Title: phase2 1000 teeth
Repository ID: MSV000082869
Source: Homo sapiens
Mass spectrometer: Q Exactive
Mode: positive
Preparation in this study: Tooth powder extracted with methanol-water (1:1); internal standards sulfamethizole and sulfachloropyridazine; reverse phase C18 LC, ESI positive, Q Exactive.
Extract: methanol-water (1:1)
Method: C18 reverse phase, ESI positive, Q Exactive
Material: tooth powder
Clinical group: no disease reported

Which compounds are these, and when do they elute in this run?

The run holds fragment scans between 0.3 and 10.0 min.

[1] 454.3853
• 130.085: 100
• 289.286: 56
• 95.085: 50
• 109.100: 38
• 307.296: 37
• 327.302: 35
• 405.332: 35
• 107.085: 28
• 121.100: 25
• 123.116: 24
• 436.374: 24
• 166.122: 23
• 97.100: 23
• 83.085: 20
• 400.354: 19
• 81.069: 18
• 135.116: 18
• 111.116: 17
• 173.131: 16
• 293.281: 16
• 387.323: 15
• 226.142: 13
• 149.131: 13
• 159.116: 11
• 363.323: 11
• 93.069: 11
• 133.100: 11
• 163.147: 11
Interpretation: Ion formula probably C27H52NO4+. RT = 6.9 min.
Annotated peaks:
  436.374: C27H50NO3+ (H2O lost)
  405.332: C26H45O3+ (CH7NO lost)
  400.354: C27H46NO+ (3 H2O lost)
  387.323: C26H43O2+ (CH9NO2 lost)
  363.323: C24H43O2+ (C3H9NO2 lost)
  327.302: C24H39+
  307.296: C21H39O+
  293.281: C20H37O+
  289.286: C21H37+
  226.142: C12H20NO3+
  173.131: C13H17+
  166.122: C10H16NO+
  163.147: C12H19+
  159.116: C12H15+
  149.131: C11H17+
  135.116: C10H15+
  133.100: C10H13+
  130.085: C6H12NO2+
  123.116: C9H15+
  121.100: C9H13+
  111.116: C8H15+
  109.100: C8H13+
  107.085: C8H11+
  97.100: C7H13+
  95.085: C7H11+
  93.069: C7H9+
  83.085: C6H11+
  81.069: C6H9+

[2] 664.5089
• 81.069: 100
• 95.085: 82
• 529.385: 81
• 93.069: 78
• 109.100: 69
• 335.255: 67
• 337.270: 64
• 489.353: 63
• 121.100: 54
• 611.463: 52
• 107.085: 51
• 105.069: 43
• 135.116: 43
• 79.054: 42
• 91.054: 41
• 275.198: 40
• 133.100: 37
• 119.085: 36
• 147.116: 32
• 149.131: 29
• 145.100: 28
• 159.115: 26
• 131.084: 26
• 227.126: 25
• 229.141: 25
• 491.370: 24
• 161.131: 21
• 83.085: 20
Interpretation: Ion formula probably C39H70NO7+. RT = 7.3 min.
Annotated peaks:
  611.463: C39H63O5+ (2 H2O + NH3 lost)
  491.370: C30H51O5+
  489.353: C30H49O5+
  337.270: C21H37O3+
  335.255: C21H35O3+
  275.198: C18H27O2+
  229.141: C12H21O4+
  227.126: C12H19O4+
  161.131: C12H17+
  159.115: C12H15+
  149.131: C11H17+
  147.116: C11H15+
  145.100: C11H13+
  135.116: C10H15+
  133.100: C10H13+
  131.084: C10H11+
  121.100: C9H13+
  119.085: C9H11+
  109.100: C8H13+
  107.085: C8H11+
  105.069: C8H9+
  95.085: C7H11+
  93.069: C7H9+
  91.054: C7H7+
  83.085: C6H11+
  81.069: C6H9+
  79.054: C6H7+

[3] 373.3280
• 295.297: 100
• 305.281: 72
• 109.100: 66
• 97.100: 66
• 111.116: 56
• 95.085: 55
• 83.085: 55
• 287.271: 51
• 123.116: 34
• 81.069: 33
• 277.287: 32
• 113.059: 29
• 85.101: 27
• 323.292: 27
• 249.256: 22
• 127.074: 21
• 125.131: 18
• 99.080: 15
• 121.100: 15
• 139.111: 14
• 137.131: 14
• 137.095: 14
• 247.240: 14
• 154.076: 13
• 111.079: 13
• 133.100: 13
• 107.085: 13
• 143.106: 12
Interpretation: Likely formula C22H44O4 ([M+H]+, ion C22H45O4+). Likely class: Fatty Acyls. RT = 6.6 min.
Annotated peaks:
  323.292: C21H39O2+ (CH6O2 lost)
  305.281: C21H37O+ (CH8O3 lost)
  295.297: C20H39O+ (C2H6O3 lost)
  287.271: C21H35+ (CH10O4 lost)
  277.287: C20H37+ (C2H8O4 lost)
  143.106: C8H15O2+
  139.111: C9H15O+
  137.131: C10H17+
  137.095: C9H13O+
  133.100: C10H13+
  127.074: C7H11O2+
  125.131: C9H17+
  123.116: C9H15+
  121.100: C9H13+
  113.059: C6H9O2+
  111.116: C8H15+
  111.079: C7H11O+
  109.100: C8H13+
  107.085: C8H11+
  99.080: C6H11O+
  97.100: C7H13+
  95.085: C7H11+
  85.101: C6H13+
  83.085: C6H11+
  81.069: C6H9+

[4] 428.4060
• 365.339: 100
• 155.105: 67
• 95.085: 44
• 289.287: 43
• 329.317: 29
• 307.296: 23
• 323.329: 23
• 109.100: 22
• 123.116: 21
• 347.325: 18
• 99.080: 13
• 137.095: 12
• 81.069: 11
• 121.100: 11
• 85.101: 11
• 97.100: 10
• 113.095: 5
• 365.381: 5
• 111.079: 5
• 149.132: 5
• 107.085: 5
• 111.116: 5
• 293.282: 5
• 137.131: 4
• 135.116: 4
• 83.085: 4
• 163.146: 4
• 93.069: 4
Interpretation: Likely formula C26H50O3 ([M+NH4]+, ion C26H54NO3+). RT = 7.4 min.
Annotated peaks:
  365.339: C24H45O2+ (C2H9NO lost)
  329.317: C24H41+ (C2H13NO3 lost)
  323.329: C22H43O+
  155.105: C9H15O2+
  149.132: C11H17+
  137.131: C10H17+
  137.095: C9H13O+
  135.116: C10H15+
  123.116: C9H15+
  121.100: C9H13+
  113.095: C7H13O+
  111.116: C8H15+
  111.079: C7H11O+
  109.100: C8H13+
  107.085: C8H11+
  99.080: C6H11O+
  97.100: C7H13+
  95.085: C7H11+
  85.101: C6H13+
  83.085: C6H11+
  81.069: C6H9+

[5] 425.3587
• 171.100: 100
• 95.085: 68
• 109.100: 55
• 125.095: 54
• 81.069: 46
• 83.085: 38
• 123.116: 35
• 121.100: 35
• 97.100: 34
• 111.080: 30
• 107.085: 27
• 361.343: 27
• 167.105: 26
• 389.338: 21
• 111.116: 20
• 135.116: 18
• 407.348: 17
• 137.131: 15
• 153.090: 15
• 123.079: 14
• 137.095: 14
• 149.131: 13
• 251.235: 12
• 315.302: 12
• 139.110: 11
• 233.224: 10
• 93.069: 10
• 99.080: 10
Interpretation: Composition C26H49O4+; not identified further. RT = 7.2 min.
Annotated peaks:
  407.348: C26H47O3+ (H2O lost)
  389.338: C26H45O2+ (2 H2O lost)
  361.343: C25H45O+ (CH2O2 + H2O lost)
  315.302: C23H39+
  251.235: C17H31O+
  233.224: C17H29+
  171.100: C9H15O3+
  167.105: C10H15O2+
  153.090: C9H13O2+
  149.131: C11H17+
  139.110: C9H15O+
  137.131: C10H17+
  137.095: C9H13O+
  135.116: C10H15+
  125.095: C8H13O+
  123.116: C9H15+
  123.079: C8H11O+
  121.100: C9H13+
  111.116: C8H15+
  111.080: C7H11O+
  109.100: C8H13+
  107.085: C8H11+
  99.080: C6H11O+
  97.100: C7H13+
  95.085: C7H11+
  93.069: C7H9+
  83.085: C6H11+
  81.069: C6H9+

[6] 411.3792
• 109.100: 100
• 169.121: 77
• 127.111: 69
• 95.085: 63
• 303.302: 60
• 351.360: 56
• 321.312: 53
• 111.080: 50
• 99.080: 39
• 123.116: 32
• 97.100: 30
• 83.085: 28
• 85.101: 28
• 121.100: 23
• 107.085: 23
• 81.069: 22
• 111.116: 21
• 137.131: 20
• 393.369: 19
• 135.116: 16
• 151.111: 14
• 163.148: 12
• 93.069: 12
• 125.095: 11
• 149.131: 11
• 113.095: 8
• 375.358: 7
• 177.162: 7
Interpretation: Ion formula probably C26H51O3+. RT = 7.6 min.
Annotated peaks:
  393.369: C26H49O2+ (H2O lost)
  375.358: C26H47O+ (2 H2O lost)
  351.360: C24H47O+ (C2H4O2 lost)
  321.312: C22H41O+ (C4H10O2 lost)
  177.162: C13H21+
  169.121: C10H17O2+
  163.148: C12H19+
  151.111: C10H15O+
  149.131: C11H17+
  137.131: C10H17+
  135.116: C10H15+
  127.111: C8H15O+
  125.095: C8H13O+
  123.116: C9H15+
  121.100: C9H13+
  113.095: C7H13O+
  111.116: C8H15+
  111.080: C7H11O+
  109.100: C8H13+
  107.085: C8H11+
  99.080: C6H11O+
  97.100: C7H13+
  95.085: C7H11+
  93.069: C7H9+
  85.101: C6H13+
  83.085: C6H11+
  81.069: C6H9+

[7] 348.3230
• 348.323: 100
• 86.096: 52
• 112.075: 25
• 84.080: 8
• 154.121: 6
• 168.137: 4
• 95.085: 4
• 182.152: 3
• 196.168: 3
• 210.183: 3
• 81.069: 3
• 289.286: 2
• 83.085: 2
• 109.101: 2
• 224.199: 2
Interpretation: Composition C23H42NO+; not identified further. Likely class: Piperidines. RT = 7.1 min.
Annotated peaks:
  348.323: precursor
  289.286: C21H37+ (C2H5NO lost)
  210.183: C13H24NO+
  196.168: C12H22NO+
  182.152: C11H20NO+
  168.137: C10H18NO+
  154.121: C9H16NO+
  112.075: C6H10NO+
  95.085: C7H11+
  86.096: C5H12N+
  84.080: C5H10N+
  81.069: C6H9+

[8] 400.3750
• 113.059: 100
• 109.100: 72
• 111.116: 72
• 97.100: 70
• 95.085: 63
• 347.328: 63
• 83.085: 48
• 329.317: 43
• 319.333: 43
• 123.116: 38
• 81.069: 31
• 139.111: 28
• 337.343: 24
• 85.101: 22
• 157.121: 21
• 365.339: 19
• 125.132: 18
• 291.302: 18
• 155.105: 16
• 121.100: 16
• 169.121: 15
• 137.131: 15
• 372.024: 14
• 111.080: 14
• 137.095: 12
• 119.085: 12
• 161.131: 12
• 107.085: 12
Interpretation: Likely formula C24H46O3 ([M+NH4]+, ion C24H50NO3+). RT = 7.2 min.
Chance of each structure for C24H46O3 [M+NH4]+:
  CC(C)CCCC(C)CCCC(C)CCCC1CCC(C(C)C(=O)O)OC1 (37%)
  other (63%)
Annotated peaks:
  365.339: C24H45O2+ (H2O + NH3 lost)
  347.328: C24H43O+ (2 H2O + NH3 lost)
  337.343: C23H45O+ (CH5NO2 lost)
  329.317: C24H41+ (H9NO3 lost)
  319.333: C23H43+ (CH7NO3 lost)
  291.302: C21H39+
  169.121: C10H17O2+
  161.131: C12H17+
  157.121: C9H17O2+
  155.105: C9H15O2+
  139.111: C9H15O+
  137.131: C10H17+
  137.095: C9H13O+
  125.132: C9H17+
  123.116: C9H15+
  121.100: C9H13+
  119.085: C9H11+
  113.059: C6H9O2+
  111.116: C8H15+
  111.080: C7H11O+
  109.100: C8H13+
  107.085: C8H11+
  97.100: C7H13+
  95.085: C7H11+
  85.101: C6H13+
  83.085: C6H11+
  81.069: C6H9+

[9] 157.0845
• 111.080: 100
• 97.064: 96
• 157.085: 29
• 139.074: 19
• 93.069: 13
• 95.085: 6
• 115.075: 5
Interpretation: Composition C8H13O3+; not identified further. Likely class: Lactones. RT = 6.9 min.
Annotated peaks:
  157.085: precursor
  139.074: C8H11O2+ (H2O lost)
  115.075: C6H11O2+ (C2H2O lost)
  111.080: C7H11O+ (CH2O2 lost)
  97.064: C6H9O+ (C2H4O2 lost)
  95.085: C7H11+ (CH2O3 lost)
  93.069: C7H9+ (CH2O2 + H2O lost)

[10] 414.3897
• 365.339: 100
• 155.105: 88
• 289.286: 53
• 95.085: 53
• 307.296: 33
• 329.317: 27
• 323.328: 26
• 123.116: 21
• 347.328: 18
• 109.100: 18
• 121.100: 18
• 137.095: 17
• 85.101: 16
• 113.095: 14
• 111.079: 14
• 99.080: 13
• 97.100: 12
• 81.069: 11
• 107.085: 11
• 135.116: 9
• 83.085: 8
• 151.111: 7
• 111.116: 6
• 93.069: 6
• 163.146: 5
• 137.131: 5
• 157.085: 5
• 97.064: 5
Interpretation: Likely formula C25H48O3 ([M+NH4]+, ion C25H52NO3+). RT = 7.4 min.
Annotated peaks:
  365.339: C24H45O2+ (CH7NO lost)
  347.328: C24H43O+ (CH9NO2 lost)
  329.317: C24H41+ (CH11NO3 lost)
  323.328: C22H43O+ (C3H9NO2 lost)
  163.146: C12H19+
  157.085: C8H13O3+
  155.105: C9H15O2+
  151.111: C10H15O+
  137.131: C10H17+
  137.095: C9H13O+
  135.116: C10H15+
  123.116: C9H15+
  121.100: C9H13+
  113.095: C7H13O+
  111.116: C8H15+
  111.079: C7H11O+
  109.100: C8H13+
  107.085: C8H11+
  99.080: C6H11O+
  97.100: C7H13+
  97.064: C6H9O+
  95.085: C7H11+
  93.069: C7H9+
  85.101: C6H13+
  83.085: C6H11+
  81.069: C6H9+

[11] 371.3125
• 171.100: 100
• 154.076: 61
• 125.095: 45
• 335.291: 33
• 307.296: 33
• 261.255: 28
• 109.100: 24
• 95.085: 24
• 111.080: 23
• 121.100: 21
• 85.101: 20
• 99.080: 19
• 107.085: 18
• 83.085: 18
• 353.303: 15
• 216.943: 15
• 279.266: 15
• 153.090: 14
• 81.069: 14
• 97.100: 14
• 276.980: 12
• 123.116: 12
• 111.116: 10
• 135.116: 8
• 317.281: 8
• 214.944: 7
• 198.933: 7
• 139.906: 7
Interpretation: Likely formula C22H42O4 ([M+H]+, ion C22H43O4+). RT = 6.6 min.
Annotated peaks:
  353.303: C22H41O3+ (H2O lost)
  335.291: C22H39O2+ (2 H2O lost)
  317.281: C22H37O+ (3 H2O lost)
  307.296: C21H39O+ (CH2O2 + H2O lost)
  279.266: C19H35O+ (C3H8O3 lost)
  261.255: C19H33+
  171.100: C9H15O3+
  153.090: C9H13O2+
  135.116: C10H15+
  125.095: C8H13O+
  123.116: C9H15+
  121.100: C9H13+
  111.116: C8H15+
  111.080: C7H11O+
  109.100: C8H13+
  107.085: C8H11+
  99.080: C6H11O+
  97.100: C7H13+
  95.085: C7H11+
  85.101: C6H13+
  83.085: C6H11+
  81.069: C6H9+

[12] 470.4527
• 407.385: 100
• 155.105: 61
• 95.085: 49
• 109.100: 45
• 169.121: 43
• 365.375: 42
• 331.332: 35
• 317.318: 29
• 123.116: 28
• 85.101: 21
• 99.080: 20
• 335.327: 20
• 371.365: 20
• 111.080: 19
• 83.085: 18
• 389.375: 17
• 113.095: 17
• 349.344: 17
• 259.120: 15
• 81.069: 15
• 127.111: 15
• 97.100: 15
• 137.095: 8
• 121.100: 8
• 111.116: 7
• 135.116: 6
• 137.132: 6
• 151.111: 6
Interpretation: Likely formula C29H56O3 ([M+NH4]+, ion C29H60NO3+). RT = 7.8 min.
Annotated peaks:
  407.385: C27H51O2+ (C2H9NO lost)
  389.375: C27H49O+ (C2H11NO2 lost)
  371.365: C27H47+ (C2H13NO3 lost)
  365.375: C25H49O+
  169.121: C10H17O2+
  155.105: C9H15O2+
  151.111: C10H15O+
  137.132: C10H17+
  137.095: C9H13O+
  135.116: C10H15+
  127.111: C8H15O+
  123.116: C9H15+
  121.100: C9H13+
  113.095: C7H13O+
  111.116: C8H15+
  111.080: C7H11O+
  109.100: C8H13+
  99.080: C6H11O+
  97.100: C7H13+
  95.085: C7H11+
  85.101: C6H13+
  83.085: C6H11+
  81.069: C6H9+

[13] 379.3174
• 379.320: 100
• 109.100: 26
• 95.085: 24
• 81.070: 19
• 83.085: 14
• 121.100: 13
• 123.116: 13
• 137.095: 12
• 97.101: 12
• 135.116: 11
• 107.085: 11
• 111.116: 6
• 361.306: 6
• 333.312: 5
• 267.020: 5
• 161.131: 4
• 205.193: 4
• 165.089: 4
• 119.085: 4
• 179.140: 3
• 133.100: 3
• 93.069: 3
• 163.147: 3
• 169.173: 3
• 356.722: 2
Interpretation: Composition C24H43O3+; not identified further. RT = 6.9 min.
Annotated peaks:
  379.320: precursor
  361.306: C24H41O2+ (H2O lost)
  333.312: C23H41O+ (CH2O2 lost)
  205.193: C15H25+
  165.089: C10H13O2+
  163.147: C12H19+
  161.131: C12H17+
  137.095: C9H13O+
  135.116: C10H15+
  133.100: C10H13+
  123.116: C9H15+
  121.100: C9H13+
  119.085: C9H11+
  111.116: C8H15+
  109.100: C8H13+
  107.085: C8H11+
  97.101: C7H13+
  95.085: C7H11+
  93.069: C7H9+
  83.085: C6H11+
  81.070: C6H9+

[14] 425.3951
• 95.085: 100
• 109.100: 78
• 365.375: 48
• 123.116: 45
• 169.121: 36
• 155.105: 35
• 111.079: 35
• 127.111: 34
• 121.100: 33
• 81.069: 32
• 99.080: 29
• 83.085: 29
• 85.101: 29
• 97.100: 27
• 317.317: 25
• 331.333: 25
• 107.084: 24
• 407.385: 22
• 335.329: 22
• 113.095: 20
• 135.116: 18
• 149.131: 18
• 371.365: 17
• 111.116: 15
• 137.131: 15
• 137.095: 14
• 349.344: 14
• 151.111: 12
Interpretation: Likely formula C27H52O3 ([M+H]+, ion C27H53O3+). RT = 7.8 min.
Annotated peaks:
  407.385: C27H51O2+ (H2O lost)
  371.365: C27H47+ (3 H2O lost)
  365.375: C25H49O+ (C2H4O2 lost)
  349.344: C24H45O+ (C3H8O2 lost)
  335.329: C23H43O+ (C4H10O2 lost)
  331.333: C24H43+ (C3H10O3 lost)
  169.121: C10H17O2+
  155.105: C9H15O2+
  151.111: C10H15O+
  149.131: C11H17+
  137.131: C10H17+
  137.095: C9H13O+
  135.116: C10H15+
  127.111: C8H15O+
  123.116: C9H15+
  121.100: C9H13+
  113.095: C7H13O+
  111.116: C8H15+
  111.079: C7H11O+
  109.100: C8H13+
  107.084: C8H11+
  99.080: C6H11O+
  97.100: C7H13+
  95.085: C7H11+
  85.101: C6H13+
  83.085: C6H11+
  81.069: C6H9+

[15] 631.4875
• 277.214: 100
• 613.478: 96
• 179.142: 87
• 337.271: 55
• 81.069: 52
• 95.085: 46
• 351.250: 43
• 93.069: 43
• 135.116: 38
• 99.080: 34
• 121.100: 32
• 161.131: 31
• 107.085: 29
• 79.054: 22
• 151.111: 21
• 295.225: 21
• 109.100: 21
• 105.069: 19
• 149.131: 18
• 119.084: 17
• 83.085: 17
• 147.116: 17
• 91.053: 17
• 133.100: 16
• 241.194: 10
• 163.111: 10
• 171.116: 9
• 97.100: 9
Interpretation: Likely formula C39H66O6 ([M+H]+, ion C39H67O6+). Likely class: Glycerolipids. RT = 7.7 min.
Annotated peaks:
  613.478: C39H65O5+ (H2O lost)
  351.250: C21H35O4+
  337.271: C21H37O3+
  295.225: C18H31O3+
  277.214: C18H29O2+
  241.194: C18H25+
  179.142: C12H19O+
  171.116: C13H15+
  163.111: C11H15O+
  161.131: C12H17+
  151.111: C10H15O+
  149.131: C11H17+
  147.116: C11H15+
  135.116: C10H15+
  133.100: C10H13+
  121.100: C9H13+
  119.084: C9H11+
  109.100: C8H13+
  107.085: C8H11+
  105.069: C8H9+
  99.080: C6H11O+
  97.100: C7H13+
  95.085: C7H11+
  93.069: C7H9+
  91.053: C7H7+
  83.085: C6H11+
  81.069: C6H9+
  79.054: C6H7+

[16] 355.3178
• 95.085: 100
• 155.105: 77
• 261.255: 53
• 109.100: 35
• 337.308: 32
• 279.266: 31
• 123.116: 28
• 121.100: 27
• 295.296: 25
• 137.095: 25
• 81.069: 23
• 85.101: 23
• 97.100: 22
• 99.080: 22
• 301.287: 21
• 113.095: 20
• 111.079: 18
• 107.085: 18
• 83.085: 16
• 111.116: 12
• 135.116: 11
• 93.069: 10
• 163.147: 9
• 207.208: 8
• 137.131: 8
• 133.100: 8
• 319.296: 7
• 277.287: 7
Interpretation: Likely formula C22H42O3 ([M+H]+, ion C22H43O3+). RT = 6.9 min.
Annotated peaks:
  337.308: C22H41O2+ (H2O lost)
  319.296: C22H39O+ (2 H2O lost)
  301.287: C22H37+ (3 H2O lost)
  295.296: C20H39O+ (C2H4O2 lost)
  279.266: C19H35O+ (C3H8O2 lost)
  277.287: C20H37+ (C2H6O3 lost)
  261.255: C19H33+ (C3H10O3 lost)
  207.208: C15H27+
  163.147: C12H19+
  155.105: C9H15O2+
  137.131: C10H17+
  137.095: C9H13O+
  135.116: C10H15+
  133.100: C10H13+
  123.116: C9H15+
  121.100: C9H13+
  113.095: C7H13O+
  111.116: C8H15+
  111.079: C7H11O+
  109.100: C8H13+
  107.085: C8H11+
  99.080: C6H11O+
  97.100: C7H13+
  95.085: C7H11+
  93.069: C7H9+
  85.101: C6H13+
  83.085: C6H11+
  81.069: C6H9+
